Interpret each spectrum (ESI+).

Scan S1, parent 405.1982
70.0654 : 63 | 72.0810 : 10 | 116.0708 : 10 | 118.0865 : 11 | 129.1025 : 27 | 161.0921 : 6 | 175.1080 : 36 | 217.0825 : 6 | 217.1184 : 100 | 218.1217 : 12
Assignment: Ion C16H29N4O8+, likely [M+H]+ of C16H28N4O8; structure open. Class: Polypeptides. Estimated probability 0.96. Elutes at 0.7 min.
Candidates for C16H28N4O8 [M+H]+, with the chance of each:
  CC(O)C(NC(=O)C1CCCN1C(=O)C(NC(=O)C(N)CO)C(C)O)C(=O)O (in silico): 0.18
  not listed: 0.82

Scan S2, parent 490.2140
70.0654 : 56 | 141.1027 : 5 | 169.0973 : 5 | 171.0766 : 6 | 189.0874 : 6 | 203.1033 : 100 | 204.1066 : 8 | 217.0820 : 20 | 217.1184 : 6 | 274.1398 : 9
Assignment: Main product ions: 203.1033 C8H15N2O4+, 70.0654 C4H8N+. Ion C19H32N5O10+, likely [M+H]+ of C19H31N5O10; structure open. Estimated probability 1.00. Elutes at 0.7 min.

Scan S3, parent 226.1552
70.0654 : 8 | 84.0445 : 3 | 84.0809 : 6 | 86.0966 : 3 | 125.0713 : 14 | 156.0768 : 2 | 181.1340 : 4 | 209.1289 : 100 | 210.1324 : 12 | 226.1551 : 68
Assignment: Fragment formulas: 209.1289 C11H17N2O2+, 125.0713 C6H9N2O+, 70.0654 C4H8N+. The ion is C11H20N3O2+. Estimated probability 0.99. Elutes at 0.7 min.

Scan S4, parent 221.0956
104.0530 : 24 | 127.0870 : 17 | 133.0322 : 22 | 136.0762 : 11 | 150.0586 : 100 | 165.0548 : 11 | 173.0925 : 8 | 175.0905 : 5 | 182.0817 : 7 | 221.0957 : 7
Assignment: Fragments: 150.0586 C5H12NO2S+, 133.0322 C5H9O2S+, 127.0870 C6H11N2O+, 104.0530 C4H10NS+. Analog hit: Glycyl-dl-methionine | CSCCC(NC(=O)CN)C(=O)O | [M+H]+ | delta +14.0157 | +CH2. So [M+H]+ of C8H16N2O3S. The link is tentative. Elutes at 0.7 min.

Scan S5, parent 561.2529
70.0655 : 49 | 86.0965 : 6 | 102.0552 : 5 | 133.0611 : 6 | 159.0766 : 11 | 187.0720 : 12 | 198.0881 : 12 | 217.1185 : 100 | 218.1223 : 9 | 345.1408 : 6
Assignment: Fragment formulas: 217.1185 C9H17N2O4+, 70.0655 C4H8N+. Ion C22H37N6O11+, likely [M+H]+ of C22H36N6O11; structure open. Class: Polypeptides. Estimated probability 0.97. Elutes at 0.7 min.

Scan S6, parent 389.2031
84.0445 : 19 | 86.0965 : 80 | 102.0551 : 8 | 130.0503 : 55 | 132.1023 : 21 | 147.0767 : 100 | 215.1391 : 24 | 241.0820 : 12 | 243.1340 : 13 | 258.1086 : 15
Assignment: Fragments: 147.0767 C5H11N2O3+, 86.0965 C5H12N+. Ion C16H29N4O7+, likely [M+H]+ of C16H28N4O7; structure open. Estimated probability 1.00. Elutes at 0.8 min.
Candidates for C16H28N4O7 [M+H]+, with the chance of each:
  Leu-Glu-Gln, CC(C)CC(N)C(=O)NC(CCC(=O)O)C(=O)NC(CCC(N)=O)C(=O)O: 0.09
  Ile-Glu-Gln, CCC(C)C(N)C(=O)NC(CCC(=O)O)C(=O)NC(CCC(N)=O)C(=O)O: 0.06
  not listed: 0.85

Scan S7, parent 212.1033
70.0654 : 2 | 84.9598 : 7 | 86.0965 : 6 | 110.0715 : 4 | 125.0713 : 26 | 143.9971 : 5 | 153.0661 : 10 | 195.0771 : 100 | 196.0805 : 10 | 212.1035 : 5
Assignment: Main product ions: 195.0771 C9H11N2O3+, 153.0661 C7H9N2O2+, 125.0713 C6H9N2O+, 86.0965 C5H12N+. Ion C9H14N3O3+, likely [M+H]+ of C9H13N3O3; structure open. Class: Carboxylic acids and derivatives. Estimated probability 0.93. Elutes at 0.8 min.
Candidates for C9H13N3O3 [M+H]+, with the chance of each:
  NC(=O)CC1NC(=O)C2CCCN2C1=O (in silico): 0.21
  not listed: 0.79

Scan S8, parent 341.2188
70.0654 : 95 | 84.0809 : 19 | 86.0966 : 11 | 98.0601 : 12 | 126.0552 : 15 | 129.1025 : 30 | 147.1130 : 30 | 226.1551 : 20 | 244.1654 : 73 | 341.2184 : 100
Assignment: Peaks explained: 244.1654 C11H22N3O3+, 70.0654 C4H8N+. C16H28N4O4, seen as [M+H]+. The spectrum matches prolylprolyllysine, NCCCCC(NC(=O)C1CCCN1C(=O)C1CCCN1)C(=O)O (MSI level 2). Elutes at 0.8 min.

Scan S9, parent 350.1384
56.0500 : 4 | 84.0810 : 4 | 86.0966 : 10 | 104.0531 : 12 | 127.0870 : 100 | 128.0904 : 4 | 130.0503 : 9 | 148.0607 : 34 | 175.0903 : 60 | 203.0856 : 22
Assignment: Assigned ions: 175.0903 C7H15N2OS+, 148.0607 C5H10NO4+, 127.0870 C6H11N2O+. Ion C13H24N3O6S+, likely [M+H]+ of C13H23N3O6S; structure open. Estimated probability 0.98. Elutes at 0.8 min.
Candidates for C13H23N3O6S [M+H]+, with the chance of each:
  Ala-Met-Glu, CSCCC(NC(=O)C(C)N)C(=O)NC(CCC(=O)O)C(=O)O: 0.44
  not listed: 0.56

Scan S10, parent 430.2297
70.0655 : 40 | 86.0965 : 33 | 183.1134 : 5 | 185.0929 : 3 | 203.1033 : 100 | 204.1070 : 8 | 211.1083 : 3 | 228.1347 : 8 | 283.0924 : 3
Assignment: Ion C18H32N5O7+, likely [M+H]+ of C18H31N5O7; structure open. Estimated probability 1.00. Elutes at 0.9 min.
Candidates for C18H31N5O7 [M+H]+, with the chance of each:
  CCC(C)C(N)C(=O)NC(CC(N)=O)C(=O)N1CCCC1C(=O)NC(CO)C(=O)O (in silico): 0.14
  not listed: 0.86

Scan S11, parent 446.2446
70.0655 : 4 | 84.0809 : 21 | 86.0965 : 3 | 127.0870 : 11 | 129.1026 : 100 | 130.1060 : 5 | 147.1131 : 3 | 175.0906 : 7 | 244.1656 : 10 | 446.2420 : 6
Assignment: Peaks explained: 244.1656 C11H22N3O3+, 175.0906 C7H15N2OS+, 129.1026 C6H13N2O+, 127.0870 C6H11N2O+, 84.0809 C5H10N+. Ion C19H36N5O5S+, likely [M+H]+ of C19H35N5O5S; structure open. Class: Polypeptides. Estimated probability 0.99. Elutes at 0.9 min.
Candidates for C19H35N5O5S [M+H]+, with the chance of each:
  CSCCC(NC(=O)C(C)N)C(=O)NC(CCCCN)C(=O)N1CCCC1C(=O)O (in silico): 0.19
  not listed: 0.81

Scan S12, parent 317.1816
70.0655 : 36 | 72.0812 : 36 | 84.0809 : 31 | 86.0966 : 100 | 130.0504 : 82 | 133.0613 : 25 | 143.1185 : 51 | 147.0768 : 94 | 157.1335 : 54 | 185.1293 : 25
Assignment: Main product ions: 147.0768 C5H11N2O3+, 86.0966 C5H12N+. Ion C13H25N4O5+, likely [M+H]+ of C13H24N4O5; structure open. Estimated probability 0.95. Elutes at 0.9 min.

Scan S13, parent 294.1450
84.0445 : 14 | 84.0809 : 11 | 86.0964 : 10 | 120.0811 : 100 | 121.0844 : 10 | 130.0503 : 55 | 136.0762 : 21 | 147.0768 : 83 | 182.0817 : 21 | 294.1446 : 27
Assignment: Marker ions: 120.0811 phenylalanine immonium. [M+H]+ of C14H19N3O4. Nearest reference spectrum Phe-Gln, NC(=O)CCC(NC(=O)C(N)Cc1ccccc1)C(=O)O; the fit is partial, so an isomer is as likely. Elutes at 1.0 min.

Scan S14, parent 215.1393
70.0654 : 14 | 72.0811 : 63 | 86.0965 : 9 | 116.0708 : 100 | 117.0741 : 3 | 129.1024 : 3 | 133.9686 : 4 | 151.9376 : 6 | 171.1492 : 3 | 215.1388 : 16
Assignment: Fragment formulas: 129.1024 C6H13N2O+, 116.0708 C5H10NO2+, 86.0965 C5H12N+, 72.0811 C4H10N+, 70.0654 C4H8N+. Putatively Valylproline (C10H18N2O3, [M+H]+): CC(C)C(N)C(=O)N1CCCC1C(=O)O Regioisomers cannot be ruled out by MS2. Elutes at 1.0 min.

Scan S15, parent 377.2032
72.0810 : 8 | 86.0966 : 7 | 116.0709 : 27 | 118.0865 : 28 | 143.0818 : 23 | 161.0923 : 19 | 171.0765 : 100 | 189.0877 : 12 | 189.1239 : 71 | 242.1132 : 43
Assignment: Main product ions: 242.1132 C10H16N3O4+, 189.1239 C8H17N2O3+, 171.0765 C7H11N2O3+. Ion C15H29N4O7+, likely [M+H]+ of C15H28N4O7; structure open. Estimated probability 0.96. Elutes at 1.0 min.
Candidates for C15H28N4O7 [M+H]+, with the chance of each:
  CC(NC(=O)C(NC(=O)C(N)CO)C(C)O)C(=O)NC(C(=O)O)C(C)C (in silico): 0.17
  not listed: 0.83

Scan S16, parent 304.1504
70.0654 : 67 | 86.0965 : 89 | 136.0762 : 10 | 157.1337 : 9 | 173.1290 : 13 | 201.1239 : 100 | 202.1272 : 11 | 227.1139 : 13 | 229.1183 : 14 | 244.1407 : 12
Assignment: Fragments: 201.1239 C9H17N2O3+, 86.0965 C5H12N+. Ion C12H22N3O6+, likely [M+H]+ of C12H21N3O6; structure open. Estimated probability 1.00. Elutes at 1.1 min.
Candidates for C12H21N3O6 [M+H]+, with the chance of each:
  Asp-Ile-Gly, CCC(C)C(NC(=O)C(N)CC(=O)O)C(=O)NCC(=O)O: 0.11
  not listed: 0.89

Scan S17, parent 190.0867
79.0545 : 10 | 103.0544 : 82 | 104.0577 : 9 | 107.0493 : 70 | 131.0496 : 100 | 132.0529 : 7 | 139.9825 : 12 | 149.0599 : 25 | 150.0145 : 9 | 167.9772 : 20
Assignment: Fragments: 131.0496 C9H7O+, 107.0493 C7H7O+, 103.0544 C8H7+. The ion is C11H12NO2+. May be an in-source fragment. Estimated probability 1.00. Elutes at 1.1 min.

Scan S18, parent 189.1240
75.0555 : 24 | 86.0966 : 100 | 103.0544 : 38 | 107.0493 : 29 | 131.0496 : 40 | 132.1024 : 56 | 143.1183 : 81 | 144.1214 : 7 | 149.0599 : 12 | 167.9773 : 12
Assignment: Main product ions: 143.1183 C7H15N2O+, 132.1024 C6H14NO2+, 86.0966 C5H12N+. Ion C8H17N2O3+, likely [M+H]+ of C8H16N2O3; structure open. Estimated probability 0.99. Elutes at 1.1 min.
Candidates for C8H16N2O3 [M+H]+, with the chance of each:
  Gly-Ile, CCC(C)C(NC(=O)CN)C(=O)O: 0.30
  Gly-Leu, CC(C)CC(NC(=O)CN)C(=O)O: 0.08
  not listed: 0.62

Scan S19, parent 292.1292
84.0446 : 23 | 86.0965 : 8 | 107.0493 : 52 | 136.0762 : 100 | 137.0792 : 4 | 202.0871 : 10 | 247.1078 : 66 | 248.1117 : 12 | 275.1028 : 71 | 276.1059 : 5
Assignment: Main product ions: 275.1028 C14H15N2O4+, 247.1078 C13H15N2O3+, 136.0762 C8H10NO+, 107.0493 C7H7O+. The ion is C14H18N3O4+. Estimated probability 1.00. Elutes at 1.1 min.

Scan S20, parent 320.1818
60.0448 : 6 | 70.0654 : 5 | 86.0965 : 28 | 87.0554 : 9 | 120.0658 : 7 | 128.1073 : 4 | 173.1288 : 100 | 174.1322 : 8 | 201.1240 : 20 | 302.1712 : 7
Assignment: Fragments: 201.1240 C9H17N2O3+, 173.1288 C8H17N2O2+, 87.0554 C3H7N2O+, 86.0965 C5H12N+. Ion C13H26N3O6+, likely [M+H]+ of C13H25N3O6; structure open. Class: Polypeptides. Estimated probability 0.98. Elutes at 1.2 min.
Candidates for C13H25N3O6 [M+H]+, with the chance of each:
  Ser-Ile-Thr, CCC(C)C(NC(=O)C(N)CO)C(=O)NC(C(=O)O)C(C)O: 0.43
  Ser-Leu-Thr, CC(C)CC(NC(=O)C(N)CO)C(=O)NC(C(=O)O)C(C)O: 0.07
  not listed: 0.50

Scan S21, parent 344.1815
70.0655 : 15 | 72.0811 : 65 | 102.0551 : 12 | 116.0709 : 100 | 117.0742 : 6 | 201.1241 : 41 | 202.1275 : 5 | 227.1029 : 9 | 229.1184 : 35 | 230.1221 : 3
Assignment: Fragment formulas: 229.1184 C10H17N2O4+, 201.1241 C9H17N2O3+, 116.0709 C5H10NO2+, 102.0551 C4H8NO2+, 72.0811 C4H10N+, 70.0655 C4H8N+. Ion C15H26N3O6+, likely [M+H]+ of C15H25N3O6; structure open. Class: Carboxylic acids and derivatives. Estimated probability 1.00. Elutes at 1.2 min.
Candidates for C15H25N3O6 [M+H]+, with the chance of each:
  Val-Glu-Pro, CC(C)C(N)C(=O)NC(CCC(=O)O)C(=O)N1CCCC1C(=O)O: 0.38
  Glu-Val-Pro, CC(C)C(NC(=O)C(N)CCC(=O)O)C(=O)N1CCCC1C(=O)O: 0.11
  not listed: 0.51

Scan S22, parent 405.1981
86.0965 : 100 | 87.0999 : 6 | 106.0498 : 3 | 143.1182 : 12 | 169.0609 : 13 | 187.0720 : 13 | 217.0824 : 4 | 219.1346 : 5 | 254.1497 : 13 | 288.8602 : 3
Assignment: Assigned ions: 254.1497 C12H20N3O3+, 219.1346 C9H19N2O4+, 187.0720 C7H11N2O4+, 169.0609 C7H9N2O3+, 143.1182 C7H15N2O+, 86.0965 C5H12N+. Ion C16H29N4O8+, likely [M+H]+ of C16H28N4O8; structure open. Estimated probability 0.97. Elutes at 1.2 min.
Candidates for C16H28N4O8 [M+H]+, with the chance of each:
  CCC(C)C(NC(=O)CNC(=O)C(N)CCC(=O)O)C(=O)NC(CO)C(=O)O (in silico): 0.16
  not listed: 0.84

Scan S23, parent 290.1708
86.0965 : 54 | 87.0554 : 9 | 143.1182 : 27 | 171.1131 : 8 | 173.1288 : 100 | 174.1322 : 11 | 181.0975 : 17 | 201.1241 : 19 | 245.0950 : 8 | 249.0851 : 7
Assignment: Peaks explained: 201.1241 C9H17N2O3+, 173.1288 C8H17N2O2+, 143.1182 C7H15N2O+, 86.0965 C5H12N+. Ion C12H24N3O5+, likely [M+H]+ of C12H23N3O5; structure open. Class: Carboxylic acids and derivatives. Estimated probability 0.96. Elutes at 1.2 min.
Candidates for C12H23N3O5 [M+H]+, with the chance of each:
  Leu-Ser-Ala, CC(C)CC(N)C(=O)NC(CO)C(=O)NC(C)C(=O)O: 0.08
  Ser-Leu-Ala, CC(C)CC(NC(=O)C(N)CO)C(=O)NC(C)C(=O)O: 0.07
  Gly-Leu-Thr, CC(C)CC(NC(=O)CN)C(=O)NC(C(=O)O)C(C)O: 0.06
  not listed: 0.79

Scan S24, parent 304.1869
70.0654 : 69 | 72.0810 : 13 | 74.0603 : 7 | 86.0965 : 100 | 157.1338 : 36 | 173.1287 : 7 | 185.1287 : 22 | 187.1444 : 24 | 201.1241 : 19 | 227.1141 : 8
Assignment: Fragment formulas: 86.0965 C5H12N+, 70.0654 C4H8N+. Ion C13H26N3O5+, likely [M+H]+ of C13H25N3O5; structure open. Estimated probability 0.95. Elutes at 1.2 min.
Candidates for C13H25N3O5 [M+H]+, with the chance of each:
  Ile-Ala-Thr, CCC(C)C(N)C(=O)NC(C)C(=O)NC(C(=O)O)C(C)O: 0.23
  Leu-Ala-Thr, CC(C)CC(N)C(=O)NC(C)C(=O)NC(C(=O)O)C(C)O: 0.06
  not listed: 0.71

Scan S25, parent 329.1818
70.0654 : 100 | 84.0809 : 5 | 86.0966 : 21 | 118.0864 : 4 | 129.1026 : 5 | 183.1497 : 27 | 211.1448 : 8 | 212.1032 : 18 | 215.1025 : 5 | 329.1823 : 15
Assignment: Fragment formulas: 215.1025 C9H15N2O4+, 212.1032 C9H14N3O3+, 211.1448 C11H19N2O2+, 183.1497 C10H19N2O+, 86.0966 C5H12N+, 70.0654 C4H8N+. Ion C14H25N4O5+, likely [M+H]+ of C14H24N4O5; structure open. Class: Carboxylic acids and derivatives. Estimated probability 0.99. Elutes at 1.2 min.
Candidates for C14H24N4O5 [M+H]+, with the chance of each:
  Pro-Asn-Val, CC(C)C(NC(=O)C(CC(N)=O)NC(=O)C1CCCN1)C(=O)O: 0.39
  not listed: 0.61

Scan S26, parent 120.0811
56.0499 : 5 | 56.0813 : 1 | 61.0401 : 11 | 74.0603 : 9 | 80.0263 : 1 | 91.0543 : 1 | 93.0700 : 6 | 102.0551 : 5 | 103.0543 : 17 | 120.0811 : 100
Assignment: Peaks explained: 103.0543 C8H7+, 93.0700 C7H9+, 91.0543 C7H7+, 56.0499 C3H6N+. The ion is C8H10N+. Estimated probability 1.00. Elutes at 1.3 min.

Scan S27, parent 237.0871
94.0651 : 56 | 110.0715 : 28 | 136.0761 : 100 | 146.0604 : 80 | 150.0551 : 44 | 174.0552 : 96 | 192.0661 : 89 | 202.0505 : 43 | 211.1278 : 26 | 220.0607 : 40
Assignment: Assigned ions: 174.0552 C10H8NO2+, 136.0761 C8H10NO+. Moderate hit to Formylkynurenine, NC(CC(=O)c1ccccc1NC=O)C(=O)O; C11H12N2O4 as [M+H]+. The formula is firmer than the structure. Elutes at 1.3 min.

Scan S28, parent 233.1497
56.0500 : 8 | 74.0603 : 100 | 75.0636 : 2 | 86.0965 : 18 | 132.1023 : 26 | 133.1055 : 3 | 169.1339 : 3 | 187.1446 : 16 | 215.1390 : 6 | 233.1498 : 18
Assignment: Fragments: 132.1023 C6H14NO2+, 74.0603 C3H8NO+. The ion is C10H21N2O4+. Estimated probability 1.00. Elutes at 1.3 min.

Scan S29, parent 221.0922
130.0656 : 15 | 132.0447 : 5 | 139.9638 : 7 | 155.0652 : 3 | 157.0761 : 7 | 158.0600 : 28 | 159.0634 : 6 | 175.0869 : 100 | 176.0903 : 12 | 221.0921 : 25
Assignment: Fragments: 175.0869 C10H11N2O+, 158.0600 C10H8NO+, 130.0656 C9H8N+. Ion C11H13N2O3+, likely [M+H]+ of C11H12N2O3; structure open. Estimated probability 0.94. Elutes at 1.4 min.
Candidates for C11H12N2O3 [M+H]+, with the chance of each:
  Oxindolylalanine, NC(CC1C(=O)Nc2ccccc21)C(=O)O: 0.37
  O=C(O)C1CC2c3ccccc3NOC2N1: 0.04
  2-(3-amino-2-oxo-3,4-dihydro-1H-quinolin-4-yl)acetic acid, NC1C(=O)Nc2ccccc2C1CC(=O)O: 0.04
  O=C(O)C1CC2(O)c3ccccc3NC2N1: 0.03
  not listed: 0.52

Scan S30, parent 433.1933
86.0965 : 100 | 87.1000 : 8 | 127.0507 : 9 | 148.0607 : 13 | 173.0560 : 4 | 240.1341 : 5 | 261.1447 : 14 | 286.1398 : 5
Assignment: Fragments: 261.1447 C11H21N2O5+, 86.0965 C5H12N+. Ion C17H29N4O9+, likely [M+H]+ of C17H28N4O9; structure open. Estimated probability 1.00. Elutes at 1.4 min.
Candidates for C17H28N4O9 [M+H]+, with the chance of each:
  CC(C)CC(NC(=O)C(CC(=O)O)NC(=O)CN)C(=O)NC(CCC(=O)O)C(=O)O (in silico): 0.19
  not listed: 0.81

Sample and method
Source: Staphylococcus aureus
Instrument: Q Exactive
Preparation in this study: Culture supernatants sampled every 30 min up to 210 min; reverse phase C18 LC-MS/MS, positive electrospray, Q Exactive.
Medium: cation-adjusted Mueller-Hinton broth
Material: culture supernatant
Time: 060 min
Method: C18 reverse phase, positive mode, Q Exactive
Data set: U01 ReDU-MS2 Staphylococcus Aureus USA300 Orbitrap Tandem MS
Keywords: RPMI, CA-MHB, Exo-metabolomics
